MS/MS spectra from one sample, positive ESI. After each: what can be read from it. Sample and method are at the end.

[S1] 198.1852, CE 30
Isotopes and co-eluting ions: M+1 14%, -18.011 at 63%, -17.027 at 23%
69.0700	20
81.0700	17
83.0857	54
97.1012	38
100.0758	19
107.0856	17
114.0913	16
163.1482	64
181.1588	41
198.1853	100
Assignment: Ion formula C12H24NO+; adduct and structure open. It comes off at 4.5 min.
Peaks:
- 69.0700 = C5H9+
- 81.0700 = C6H9+
- 83.0857 = C6H11+
- 97.1012 = C7H13+
- 100.0758 = C5H10NO+ (C7H14 lost)
- 107.0856 = C8H11+ (C4H13NO lost)
- 114.0913 = C6H12NO+ (C6H12 lost)
- 163.1482 = C12H19+ (H2O + NH3 lost)
- 181.1588 = C12H21O+ (NH3 lost)
- 198.1853 = C12H24NO+ (precursor)

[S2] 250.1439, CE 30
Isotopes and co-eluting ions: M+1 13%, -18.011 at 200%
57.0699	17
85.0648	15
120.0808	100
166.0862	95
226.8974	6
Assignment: Ion formula C14H20NO3+; adduct and structure open. Likely class: Carboxylic acids and derivatives. It comes off at 4.5 min.
Peaks:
- 57.0699 = C4H9+
- 85.0648 = C5H9O+
- 120.0808 = C8H10N+
- 166.0862 = C9H12NO2+ (C5H8O lost)

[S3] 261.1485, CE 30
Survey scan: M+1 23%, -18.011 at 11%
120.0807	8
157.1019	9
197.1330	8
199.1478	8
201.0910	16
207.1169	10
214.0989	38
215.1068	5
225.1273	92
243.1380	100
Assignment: C16H21O3+; most likely C16H20O3 as [M+H]+. No structure assigned. It comes off at 4.5 min.
Peaks:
- 157.1019 = C12H13+
- 197.1330 = C15H17+ (CH2O2 + H2O lost)
- 199.1478 = C15H19+ (CH2O3 lost)
- 201.0910 = C13H13O2+ (C3H8O lost)
- 207.1169 = C16H15+ (3 H2O lost)
- 214.0989 = C14H14O2+•
- 215.1068 = C14H15O2+ (C2H6O lost)
- 225.1273 = C16H17O+ (2 H2O lost)
- 243.1380 = C16H19O2+ (H2O lost)

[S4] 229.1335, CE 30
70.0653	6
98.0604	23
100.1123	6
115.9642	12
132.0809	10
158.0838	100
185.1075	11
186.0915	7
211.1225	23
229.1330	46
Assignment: C14H17N2O+; most likely C14H16N2O as [M+H]+. No structure assigned. Likely class: Indoles and derivatives. It comes off at 4.5 min.
Peaks:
- 70.0653 = C4H8N+
- 98.0604 = C5H8NO+
- 132.0809 = C9H10N+ (C5H7NO lost)
- 158.0838 = C10H10N2+•
- 185.1075 = C12H13N2+ (C2H4O lost)
- 186.0915 = C12H12NO+ (C2H5N lost)
- 211.1225 = C14H15N2+ (H2O lost)
- 229.1330 = C14H17N2O+ (precursor)

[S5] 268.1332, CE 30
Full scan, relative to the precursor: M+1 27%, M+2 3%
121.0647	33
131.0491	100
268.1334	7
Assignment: Ion formula C17H18NO2+; adduct and structure open. Likely class: Cinnamic acids and derivatives. It comes off at 4.6 min.
Peaks:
- 121.0647 = C8H9O+
- 131.0491 = C9H7O+
- 268.1334 = C17H18NO2+ (precursor)

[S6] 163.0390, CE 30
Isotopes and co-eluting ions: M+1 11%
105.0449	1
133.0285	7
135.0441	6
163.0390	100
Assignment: Ion formula C9H7O3+; adduct and structure open. It comes off at 4.6 min.
Chance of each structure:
- 3-hydroxy-4-methoxy-3H-2-benzofuran-1-one, COc1cccc2c1C(O)OC2=O as [M+H-H2O]+: 12%
- 2-ethynyl-5-methoxycyclohexa-2,5-diene-1,4-dione, C#CC1=CC(=O)C(OC)=CC1=O as [M+H]+: 4%
- 7H-chromene-5,6-dione, O=C1CC=C2OC=CC=C2C1=O as [M+H]+: 4%
- something else: 80%
Peaks:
- 133.0285 = C8H5O2+ (CH2O lost)
- 135.0441 = C8H7O2+ (CO lost)
- 163.0390 = C9H7O3+ (precursor)

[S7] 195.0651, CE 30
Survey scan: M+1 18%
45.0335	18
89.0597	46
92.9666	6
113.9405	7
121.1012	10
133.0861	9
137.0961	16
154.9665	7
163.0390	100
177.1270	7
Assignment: C10H11O4+; most likely C10H10O4 as [M+H]+. No structure assigned. It comes off at 4.6 min.
Peaks:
- 45.0335 = C2H5O+
- 163.0390 = C9H7O3+ (CH4O lost)

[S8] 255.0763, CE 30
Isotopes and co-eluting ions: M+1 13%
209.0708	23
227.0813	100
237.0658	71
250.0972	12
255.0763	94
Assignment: C14H11N2O3+; most likely C14H10N2O3 as [M+H]+. No structure assigned. It comes off at 4.6 min.
Chance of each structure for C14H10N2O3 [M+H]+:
- 9H-Pyrido(3,4-b)indole-3-carboxylic acid, 1-acetyl-, CC(=O)c1nc(C(=O)O)cc2c1[nH]c1ccccc12: 18%
- something else: 82%
Peaks:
- 209.0708 = C13H9N2O+ (CH2O2 lost)
- 227.0813 = C13H11N2O2+ (CO lost)
- 237.0658 = C14H9N2O2+ (H2O lost)
- 255.0763 = C14H11N2O3+ (precursor)

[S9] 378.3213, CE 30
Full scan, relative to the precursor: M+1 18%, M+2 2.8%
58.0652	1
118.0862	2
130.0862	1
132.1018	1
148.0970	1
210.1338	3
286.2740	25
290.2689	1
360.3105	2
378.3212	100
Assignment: Ion formula C20H44NO5+; adduct and structure open. It comes off at 4.6 min.
Chance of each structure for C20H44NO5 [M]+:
- CCCCCCCCCCCC[N+](CCO)(CC(O)CO)CC(O)CO (in silico): 20%
- something else: 80%
Peaks:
- 58.0652 = C3H8N+
- 118.0862 = C5H12NO2+
- 130.0862 = C6H12NO2+
- 132.1018 = C6H14NO2+
- 210.1338 = C8H20NO5+
- 286.2740 = C17H36NO2+ (C3H8O3 lost)
- 360.3105 = C20H42NO4+ (H2O lost)
- 378.3212 = C20H44NO5+ (precursor)

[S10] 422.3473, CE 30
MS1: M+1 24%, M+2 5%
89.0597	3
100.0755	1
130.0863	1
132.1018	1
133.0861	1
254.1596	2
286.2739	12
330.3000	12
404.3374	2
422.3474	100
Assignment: Ion formula C22H48NO6+; adduct and structure open. It comes off at 4.6 min.
Chance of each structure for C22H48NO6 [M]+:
- CCCCCCCCCCCC[N+](CCOCCO)(CC(O)CO)CC(O)CO (in silico): 16%
- something else: 84%
Peaks:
- 100.0755 = C5H10NO+
- 130.0863 = C6H12NO2+
- 132.1018 = C6H14NO2+
- 254.1596 = C10H24NO6+
- 286.2739 = C17H36NO2+
- 330.3000 = C19H40NO3+ (C3H8O3 lost)
- 404.3374 = C22H46NO5+ (H2O lost)
- 422.3474 = C22H48NO6+ (precursor)

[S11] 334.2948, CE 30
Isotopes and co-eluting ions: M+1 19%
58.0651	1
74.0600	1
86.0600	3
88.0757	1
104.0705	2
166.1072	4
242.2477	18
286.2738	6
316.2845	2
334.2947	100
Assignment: C18H40NO4+; most likely C18H39NO4 as [M+H]+. No structure assigned. Likely class: Organonitrogen compounds. It comes off at 4.6 min.
Chance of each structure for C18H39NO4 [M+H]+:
- CCCCCCCCCCCC[N+]([O-])(CCO)CCOCCO (in silico): 12%
- 3-[2,3-dihydroxypropyl(dodecyl)amino]propane-1,2-diol, CCCCCCCCCCCCN(CC(O)CO)CC(O)CO: 11%
- something else: 77%
Peaks:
- 58.0651 = C3H8N+
- 74.0600 = C3H8NO+
- 86.0600 = C4H8NO+
- 88.0757 = C4H10NO+
- 104.0705 = C4H10NO2+
- 166.1072 = C6H16NO4+
- 242.2477 = C15H32NO+ (C3H8O3 lost)
- 286.2738 = C17H36NO2+ (CH4O2 lost)
- 316.2845 = C18H38NO3+ (H2O lost)
- 334.2947 = C18H40NO4+ (precursor)

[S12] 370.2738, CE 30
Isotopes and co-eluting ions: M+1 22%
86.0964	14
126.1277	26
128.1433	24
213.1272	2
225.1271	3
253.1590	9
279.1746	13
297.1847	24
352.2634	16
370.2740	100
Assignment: Tentative composition C24H36NO2+. It comes off at 4.7 min.
Peaks:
- 86.0964 = C5H12N+
- 126.1277 = C8H16N+
- 128.1433 = C8H18N+
- 213.1272 = C15H17O+
- 225.1271 = C16H17O+
- 253.1590 = C18H21O+
- 297.1847 = C20H25O2+ (C4H11N lost)
- 352.2634 = C24H34NO+ (H2O lost)
- 370.2740 = C24H36NO2+ (precursor)

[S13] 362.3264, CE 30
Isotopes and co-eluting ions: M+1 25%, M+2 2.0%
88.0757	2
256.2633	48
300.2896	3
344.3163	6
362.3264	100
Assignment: C20H44NO4+; most likely C20H43NO4 as [M+H]+. No structure assigned. It comes off at 4.7 min.
Chance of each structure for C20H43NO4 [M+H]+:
- CCCCCCCCCCCCN(CCO)CCOCCOCCO (in silico): 15%
- CCCCCCCCCCCCN(CCOCCO)CCOCCO: 6%
- something else: 79%
Peaks:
- 256.2633 = C16H34NO+
- 300.2896 = C18H38NO2+ (C2H6O2 lost)
- 344.3163 = C20H42NO3+ (H2O lost)
- 362.3264 = C20H44NO4+ (precursor)

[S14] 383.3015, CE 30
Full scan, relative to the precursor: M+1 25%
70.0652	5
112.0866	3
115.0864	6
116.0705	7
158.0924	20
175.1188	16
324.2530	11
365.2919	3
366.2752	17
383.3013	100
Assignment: C20H39N4O3+; most likely C20H38N4O3 as [M+H]+. No structure assigned. Likely class: Carboxylic acids and derivatives. It comes off at 4.7 min.
Peaks:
- 70.0652 = C4H8N+
- 112.0866 = C5H10N3+
- 115.0864 = C5H11N2O+
- 116.0705 = C5H10NO2+
- 158.0924 = C6H12N3O2+
- 175.1188 = C6H15N4O2+
- 324.2530 = C19H34NO3+ (CH5N3 lost)
- 365.2919 = C20H37N4O2+ (H2O lost)
- 366.2752 = C20H36N3O3+ (NH3 lost)
- 383.3013 = C20H39N4O3+ (precursor)

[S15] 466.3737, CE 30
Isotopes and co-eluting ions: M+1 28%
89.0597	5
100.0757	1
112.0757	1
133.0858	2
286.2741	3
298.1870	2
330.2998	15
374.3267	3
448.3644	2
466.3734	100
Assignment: Ion formula C24H52NO7+; adduct and structure open. It comes off at 4.7 min.
Peaks:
- 100.0757 = C5H10NO+
- 112.0757 = C6H10NO+
- 286.2741 = C17H36NO2+
- 298.1870 = C12H28NO7+
- 330.2998 = C19H40NO3+
- 374.3267 = C21H44NO4+ (C3H8O3 lost)
- 448.3644 = C24H50NO6+ (H2O lost)
- 466.3734 = C24H52NO7+ (precursor)

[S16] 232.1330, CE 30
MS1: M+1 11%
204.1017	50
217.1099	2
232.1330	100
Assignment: Ion formula C14H18NO2+; adduct and structure open. It comes off at 4.7 min.
Peaks:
- 204.1017 = C12H14NO2+ (C2H4 lost)
- 232.1330 = C14H18NO2+ (precursor)

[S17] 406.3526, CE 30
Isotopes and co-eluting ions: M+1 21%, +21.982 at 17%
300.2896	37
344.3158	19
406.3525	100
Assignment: Ion formula C22H48NO5+; adduct and structure open. Likely class: Organonitrogen compounds. It comes off at 4.7 min.
Peaks:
- 300.2896 = C18H38NO2+
- 344.3158 = C20H42NO3+ (C2H6O2 lost)
- 406.3525 = C22H48NO5+ (precursor)

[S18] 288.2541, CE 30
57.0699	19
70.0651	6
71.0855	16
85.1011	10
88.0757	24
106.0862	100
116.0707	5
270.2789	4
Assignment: Formula C16H33NO3, ion [M+H]+. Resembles Lauryl diethanolamide (CCCCCCCCCCCC(=O)N(CCO)CCO) but not peak for peak; possibly an isomer. Branching and double-bond position are not determined by this spectrum. Class: Fatty Acyls. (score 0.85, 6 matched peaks). It comes off at 4.7 min.
Peaks:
- 57.0699 = C4H9+
- 70.0651 = C4H8N+
- 71.0855 = C5H11+
- 85.1011 = C6H13+
- 88.0757 = C4H10NO+
- 106.0862 = C4H12NO2+

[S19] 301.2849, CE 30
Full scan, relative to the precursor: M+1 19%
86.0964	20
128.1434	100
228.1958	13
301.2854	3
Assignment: C17H37N2O2+; most likely C17H36N2O2 as [M+H]+. No structure assigned. Likely class: Carboxylic acids and derivatives. It comes off at 4.7 min.
Peaks:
- 86.0964 = C5H12N+
- 128.1434 = C8H18N+
- 228.1958 = C13H26NO2+ (C4H11N lost)
- 301.2854 = C17H37N2O2+ (precursor)

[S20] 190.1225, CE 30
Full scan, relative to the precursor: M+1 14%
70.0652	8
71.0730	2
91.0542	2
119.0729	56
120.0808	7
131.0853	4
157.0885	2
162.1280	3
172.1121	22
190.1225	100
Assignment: Ion formula C12H16NO+; adduct and structure open. It comes off at 4.7 min.
Chance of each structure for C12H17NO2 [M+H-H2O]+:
- CC(=O)C(C)NCC(O)c1ccccc1 (in silico): 16%
- something else: 84%
Peaks:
- 70.0652 = C4H8N+
- 91.0542 = C7H7+ (C5H9NO lost)
- 119.0729 = C8H9N+•
- 120.0808 = C8H10N+ (C4H6O lost)
- 131.0853 = C10H11+ (C2H5NO lost)
- 162.1280 = C11H16N+ (CO lost)
- 172.1121 = C12H14N+ (H2O lost)
- 190.1225 = C12H16NO+ (precursor)

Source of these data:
Species: Lacticaseibacillus casei
Mass spectrometer: Thermo Orbitrap Exploris 120
Dose: 1.5 mM
Method: positive ion mode, reversed phase
Time: 2 hours
Medium: MRS
Material: bacterial cells
Treatment: hydrogen peroxide oxidative stress
Genotype: wild type
Study: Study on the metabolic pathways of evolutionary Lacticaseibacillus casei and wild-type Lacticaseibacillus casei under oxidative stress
